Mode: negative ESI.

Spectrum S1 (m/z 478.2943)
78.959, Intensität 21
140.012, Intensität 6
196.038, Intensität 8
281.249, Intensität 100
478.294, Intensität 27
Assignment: LPE 18:1, C23H46NO7P, [M-H]-; lysophosphatidylethanolamine by its class-specific fragments. CE 27.5.
Peak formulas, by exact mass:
- 78.959 = O3P-
- 140.012 = C2H7NO4P-
- 196.038 = C5H11NO5P-
- 281.249 = C18H33O2- loss of C5H12NO5P
- 478.294 = precursor

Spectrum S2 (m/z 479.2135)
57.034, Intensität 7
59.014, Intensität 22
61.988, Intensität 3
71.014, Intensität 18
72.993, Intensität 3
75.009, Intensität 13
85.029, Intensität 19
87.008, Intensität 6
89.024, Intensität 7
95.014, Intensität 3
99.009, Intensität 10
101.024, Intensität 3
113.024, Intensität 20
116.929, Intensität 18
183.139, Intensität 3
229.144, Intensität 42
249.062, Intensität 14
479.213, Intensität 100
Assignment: Ion formula C21H35O12-; adduct and structure open. CE 27.5.
Peak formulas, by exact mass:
- 57.034 = C3H5O-
- 59.014 = C2H3O2-
- 71.014 = C3H3O2-
- 72.993 = C2HO3-
- 75.009 = C2H3O3-
- 85.029 = C4H5O2-
- 87.008 = C3H3O3-
- 89.024 = C3H5O3-
- 95.014 = C5H3O2-
- 99.009 = C4H3O3-
- 101.024 = C4H5O3-
- 113.024 = C5H5O3-
- 183.139 = C11H19O2-
- 229.144 = C12H21O4-
- 249.062 = C9H13O8-
- 479.213 = precursor

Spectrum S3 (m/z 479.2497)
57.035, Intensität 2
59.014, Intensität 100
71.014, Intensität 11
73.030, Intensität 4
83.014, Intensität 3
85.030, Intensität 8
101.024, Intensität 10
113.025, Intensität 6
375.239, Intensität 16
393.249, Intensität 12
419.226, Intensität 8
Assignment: Ion formula C22H39O11-; adduct and structure open. CE 27.5.
Peak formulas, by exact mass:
- 59.014 = C2H3O2-
- 71.014 = C3H3O2-
- 73.030 = C3H5O2-
- 85.030 = C4H5O2-
- 101.024 = C4H5O3-
- 113.025 = C5H5O3-
- 375.239 = C19H35O7- loss of C3H4O4
- 393.249 = C19H37O8- loss of C3H2O3

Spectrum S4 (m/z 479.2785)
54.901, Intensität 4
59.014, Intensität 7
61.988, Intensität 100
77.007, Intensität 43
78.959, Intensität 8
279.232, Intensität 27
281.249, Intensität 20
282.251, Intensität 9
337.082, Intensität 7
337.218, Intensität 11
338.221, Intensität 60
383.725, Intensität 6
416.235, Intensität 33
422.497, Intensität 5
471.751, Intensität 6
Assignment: Unassigned. CE 27.5.

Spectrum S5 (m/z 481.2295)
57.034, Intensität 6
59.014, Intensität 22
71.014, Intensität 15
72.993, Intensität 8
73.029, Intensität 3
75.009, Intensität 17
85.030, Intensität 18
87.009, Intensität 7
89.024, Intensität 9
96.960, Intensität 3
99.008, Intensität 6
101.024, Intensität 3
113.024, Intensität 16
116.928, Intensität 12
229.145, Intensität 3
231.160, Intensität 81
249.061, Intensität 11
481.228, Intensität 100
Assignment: Precursor ion composition C21H37O12-; no structure assigned. CE 27.5.
Peak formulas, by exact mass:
- 57.034 = C3H5O-
- 59.014 = C2H3O2-
- 71.014 = C3H3O2-
- 72.993 = C2HO3-
- 75.009 = C2H3O3-
- 85.030 = C4H5O2-
- 87.009 = C3H3O3-
- 89.024 = C3H5O3-
- 99.008 = C4H3O3-
- 113.024 = C5H5O3-
- 231.160 = C12H23O4-
- 249.061 = C9H13O8-
- 481.228 = precursor

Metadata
Study organism: Triticum aestivum
Instrument: Q Exactive
Data set: Reference metabolome of Triticum aestivum, several tissues, redundant spectra removed
